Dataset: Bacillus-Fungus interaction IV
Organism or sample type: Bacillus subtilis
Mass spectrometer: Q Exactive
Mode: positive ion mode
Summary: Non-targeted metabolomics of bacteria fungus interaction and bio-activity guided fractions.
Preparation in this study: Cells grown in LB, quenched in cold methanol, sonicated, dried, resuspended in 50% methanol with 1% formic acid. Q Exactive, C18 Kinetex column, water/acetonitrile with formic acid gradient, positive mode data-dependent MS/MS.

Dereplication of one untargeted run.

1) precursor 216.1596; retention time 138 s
84.0810 23 C5H10N+
85.0650 100 C5H9O+
102.0915 24 C5H12NO+
114.0914 5 C6H12NO+
128.0702 4 C6H10NO2+ (C5H12O lost)
136.1197 2
154.1307 2
157.0261 6
198.1491 6 C11H20NO2+ (H2O lost)
216.1595 22 C11H22NO3+ (precursor)
Annotation: Likely formula C11H21NO3 ([M+H]+, ion C11H22NO3+).

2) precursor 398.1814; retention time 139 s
83.0493 6 C5H7O+
85.0286 16 C4H5O2+
97.0285 22 C5H5O2+
109.0285 5 C6H5O2+
110.0601 11 C6H8NO+
124.0757 7 C7H10NO+
127.0390 9 C6H7O3+
152.0707 100 C8H10NO2+
152.1060 5
190.1226 12 C12H16NO+
206.0814 6 C11H12NO3+
208.1334 12 C12H18NO2+
218.1177 22 C13H16NO2+
236.1284 69 C13H18NO3+
278.1028 7 C14H16NO5+
296.1129 11 C14H18NO6+
362.1603 5 C19H24NO6+ (2 H2O lost)
380.1708 18 C19H26NO7+ (H2O lost)
Annotation: Composition C19H28NO8+; not identified further.

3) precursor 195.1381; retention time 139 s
93.0699 8 C7H9+
95.0856 2
97.0649 3
107.0856 23 C8H11+ (C4H8O2 lost)
109.0648 3
119.0856 2
123.0805 5 C8H11O+ (C4H8O lost)
135.1168 100 C10H15+ (C2H4O2 lost)
149.0598 7
153.1274 24 C10H17O+ (C2H2O lost)
177.0547 10
195.1374 5 C12H19O2+ (precursor)
Annotation: Composition C12H19O2+; not identified further.

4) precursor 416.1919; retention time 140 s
85.0286 15 C4H5O2+
97.0285 17 C5H5O2+
109.0285 5 C6H5O2+
110.0602 8 C6H8NO+
124.0754 5 C7H10NO+
127.0391 8 C6H7O3+
152.0707 100 C8H10NO2+
190.1226 7 C12H16NO+
206.0812 5 C11H12NO3+
208.1334 9 C12H18NO2+
218.1179 16 C13H16NO2+
236.1283 78 C13H18NO3+
278.1026 8
296.1126 17 C14H18NO6+
314.1241 7 C14H20NO7+
362.1594 7 C19H24NO6+ (3 H2O lost)
380.1708 36 C19H26NO7+ (2 H2O lost)
398.1817 23 C19H28NO8+ (H2O lost)
Annotation: Composition C19H30NO9+; not identified further.

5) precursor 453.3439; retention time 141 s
96.0808 11 C6H10N+
113.1074 7 C6H13N2+
114.0914 30 C6H12NO+
208.1811 2
209.1649 35 C12H21N2O+
226.1915 10 C12H24N3O+
227.1756 5 C12H23N2O2+
228.1597 10 C12H22NO3+
321.2643 3
322.2491 35 C18H32N3O2+
339.2763 2
340.2599 5 C18H34N3O3+
435.3331 71 C24H43N4O3+ (H2O lost)
453.3436 100 C24H45N4O4+ (precursor)
Annotation: Composition C24H45N4O4+; not identified further. Class: Lactams.

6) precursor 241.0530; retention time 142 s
105.0701 4
109.0648 5 C7H9O+
135.0437 5 C8H7O2+
135.1167 4
153.0546 7 C8H9O3+ (C3H4OS lost)
163.1118 2
165.0370 100 C9H9OS+ (C2H4O3 lost)
181.1223 8
196.0063 2
197.0631 80 C10H13O2S+ (CO2 lost)
205.0860 3
208.0190 3
209.0269 11 C10H9O3S+ (CH4O lost)
223.0426 54 C11H11O3S+ (H2O lost)
223.0972 4
Annotation: Best ion formula, uncertain: C11H13O4S+.

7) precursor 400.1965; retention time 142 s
85.0285 11 C4H5O2+
97.0285 5 C5H5O2+
110.0601 6 C6H8NO+
126.0912 3
127.0391 5 C6H7O3+
129.0547 2
136.0757 8 C8H10NO+
145.0494 5 C6H9O4+
154.0863 100 C8H12NO2+
163.0606 4
193.1221 8 C12H17O2+
238.1441 9 C13H20NO3+
255.0859 2
262.1069 3
280.1164 5
298.1283 13 C14H20NO6+
316.1387 5 C14H22NO7+ (C5H8O lost)
382.1867 6 C19H28NO7+ (H2O lost)
Annotation: Best ion formula, uncertain: C19H30NO8+.

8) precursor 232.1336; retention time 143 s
100.0754 6 C5H10NO+
144.1016 4
186.1114 2
191.0676 4
203.0945 14 C12H13NO2+•
204.1021 100 C12H14NO2+ (C2H4 lost)
208.9547 2
214.1331 4
232.1326 98 C14H18NO2+ (precursor)
Annotation: Likely formula C14H17NO2 ([M+H]+, ion C14H18NO2+).
Possible structures for C14H17NO2 [M+H]+ (probability): 7-Diethylamino-4-methylcoumarin, CCN(CC)c1ccc2c(C)cc(=O)oc2c1 (0.16); none of these (0.84)

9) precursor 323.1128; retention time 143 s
86.0966 6
96.0441 10
111.0075 10 C5H3O3+
123.0441 58 C7H7O2+
127.0390 58 C6H7O3+
151.0391 7 C8H7O3+
153.0183 18 C7H5O4+
169.0496 12 C8H9O4+
179.0705 10 C10H11O3+
193.0499 28 C10H9O4+
195.0294 9 C9H7O5+
219.1014 13 C13H15O3+
235.0604 100 C12H11O5+ (C4H8O2 lost)
245.0804 6 C14H13O4+ (C2H6O3 lost)
259.0591 6
259.0974 5 C15H15O4+ (CH2O2 + H2O lost)
287.0917 48 C16H15O5+ (2 H2O lost)
305.1017 8 C16H17O6+ (H2O lost)
Annotation: Composition C16H19O7+; not identified further.

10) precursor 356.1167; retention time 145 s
122.0270 10 C3H8NO2S+
193.0496 100 C10H9O4+
235.0967 62 C13H15O4+
267.0690 12 C13H15O4S+ (C3H7NO2 lost)
Annotation: Composition C16H22NO6S+; not identified further. Class: Carboxylic acids and derivatives.

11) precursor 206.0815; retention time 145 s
91.0543 4 C7H7+
118.0652 100 C8H8N+ (C3H4O3 lost)
120.0808 12 C8H10N+ (C3H2O3 lost)
146.0601 4
160.0759 3
164.0707 11 C9H10NO2+ (C2H2O lost)
188.0706 11 C11H10NO2+ (H2O lost)
Annotation: Composition C11H12NO3+; not identified further.

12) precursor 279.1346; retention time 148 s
98.0964 4 C6H12N+
108.0444 6 C6H6NO+
120.0444 5 C7H6NO+
136.0395 2
148.0393 16 C8H6NO2+
149.0711 13 C8H9N2O+
165.0660 34 C8H9N2O2+
177.0659 7 C9H9N2O2+
205.1338 17 C12H17N2O+ (C2H2O3 lost)
233.1287 100 C13H17N2O2+ (CH2O2 lost)
279.1328 3 C14H19N2O4+ (precursor)
Annotation: Composition C14H19N2O4+; not identified further. Class: Carboxylic acids and derivatives.

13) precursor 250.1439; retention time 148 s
97.0285 12 C5H5O2+
110.0596 4 C6H8NO+
115.0390 6 C5H7O3+
138.0551 12 C7H8NO2+
139.0754 4 C8H11O2+
149.0598 8 C9H9O2+
156.0652 4 C7H10NO3+ (C7H10 lost)
163.0751 5 C10H11O2+ (C4H9NO lost)
177.0546 5 C10H9O3+ (C4H11N lost)
191.0706 7 C11H11O3+ (C3H9N lost)
196.0968 3
205.0863 7 C12H13O3+ (C2H7N lost)
205.1224 16 C13H17O2+ (CH3NO lost)
208.1334 19 C12H18NO2+ (C2H2O lost)
221.1172 4 C13H17O3+ (CH3N lost)
232.1334 12 C14H18NO2+ (H2O lost)
233.1175 90 C14H17O3+ (NH3 lost)
250.1439 100 C14H20NO3+ (precursor)
Annotation: Composition C14H20NO3+; not identified further.

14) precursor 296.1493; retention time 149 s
84.0447 2
94.0654 3
97.0285 11 C5H5O2+
108.0809 7 C7H10N+
109.0886 3
115.0395 3
119.0855 4 C9H11+
136.1122 23 C9H14N+
164.1071 12 C10H14NO+
182.1177 100 C10H16NO2+
296.1506 7 C15H22NO5+ (precursor)
Annotation: Composition C15H22NO5+; not identified further.

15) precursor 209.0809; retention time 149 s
84.9598 9
107.0490 2 C7H7O+
109.0285 3 C6H5O2+
125.0234 7 C6H5O3+ (C5H8O lost)
129.0257 2
135.0441 10 C8H7O2+ (C3H6O2 lost)
139.0752 2
141.0547 2 C7H9O3+ (C4H4O lost)
143.9970 2
149.0598 4 C9H9O2+ (C2H4O2 lost)
163.0757 2 C10H11O2+ (CH2O2 lost)
165.0661 3
167.0340 15 C8H7O4+ (C3H6 lost)
167.0704 45 C9H11O3+ (C2H2O lost)
177.0547 50 C10H9O3+ (CH4O lost)
189.0433 3
191.0703 14 C11H11O3+ (H2O lost)
209.0809 100 C11H13O4+ (precursor)
Annotation: Composition C11H13O4+; not identified further.

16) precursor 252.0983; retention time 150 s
86.0601 11 C4H8NO+
87.0442 24 C4H7O2+
96.0445 16 C5H6NO+
104.0707 100 C4H10NO2+
104.1071 6
123.0550 14 C6H7N2O+
124.0394 95 C6H6NO2+
149.0347 96 C7H5N2O2+
211.0966 6
Annotation: Likely formula C11H13N3O4 ([M+H]+, ion C11H14N3O4+).

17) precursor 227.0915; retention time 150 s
109.0284 2
109.0647 2
127.0389 5 C6H7O3+
151.0753 100 C9H11O2+ (C2H4O3 lost)
167.0702 4 C9H11O3+ (C2H4O2 lost)
177.0545 4
183.1015 43 C10H15O3+ (CO2 lost)
209.0807 14 C11H13O4+ (H2O lost)
Annotation: Likely formula C11H14O5 ([M+H]+, ion C11H15O5+).
Possible structures for C11H14O5 [M+H]+ (probability): COC1=CC(=O)OC2(C)OCC(C)C(O)=C12 (0.18); Sarracenin, COC(=O)C1=COC2OC3CC1C2C(C)O3 (0.11); COC(=O)C1=COC2OC3OC(C)CC2C13 (0.06); COC(=O)C1=COC(C)C2COC(=O)CC12 (0.03); none of these (0.62)

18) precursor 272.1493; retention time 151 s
151.0755 67 C9H11O2+
183.1017 100 C10H15O3+ (C3H7NO2 lost)
209.0809 18 C11H13O4+ (C2H9NO lost)
Annotation: Composition C13H22NO5+; not identified further.

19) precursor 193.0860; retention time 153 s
91.0543 21 C7H7+
105.0700 32 C8H9+ (C3H4O3 lost)
109.0648 6 C7H9O+ (C4H4O2 lost)
115.0545 8 C9H7+ (C2H6O3 lost)
117.0700 6 C9H9+ (C2H4O3 lost)
119.0493 11 C8H7O+ (C3H6O2 lost)
123.0806 7 C8H11O+ (C3H2O2 lost)
133.0649 24 C9H9O+ (C2H4O2 lost)
136.0517 6
137.0602 5
137.0962 21 C9H13O+ (C2O2 lost)
147.0804 11 C10H11O+ (CH2O2 lost)
150.0679 6
151.0755 51 C9H11O2+ (C2H2O lost)
161.0600 18 C10H9O2+ (CH4O lost)
165.0912 71 C10H13O2+ (CO lost)
175.0754 30 C11H11O2+ (H2O lost)
193.0860 100 C11H13O3+ (precursor)
Annotation: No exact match. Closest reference: 7,8-dihydroxy-3,5,7-trimethyl-8H-isochromen-6-one, CC1=CC2=C(C)C(=O)C(C)(O)C(O)C2=CO1 ([M+H-H2O]+ 205.0859), shifted by -12.0000 (-C). That gives C11H13O3+. The scaffold is a hypothesis.

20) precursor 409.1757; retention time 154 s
118.0652 77 C8H8N+
120.0809 7 C8H10N+
128.0622 5
141.0698 15 C11H9+
143.0856 11 C11H11+
146.0601 15 C9H8NO+
158.0966 100 C11H12N+
160.0759 4
164.0707 26 C9H10NO2+
169.0649 17 C12H9O+
176.1071 10 C11H14NO+
186.0920 3
187.0755 33 C12H11O2+
188.0707 43 C11H10NO2+
204.1020 33 C12H14NO2+
206.0813 39 C11H12NO3+
222.1127 3
409.1762 13 C23H25N2O5+ (precursor)
Annotation: Composition C23H25N2O5+; not identified further. Class: Carboxylic acids and derivatives.
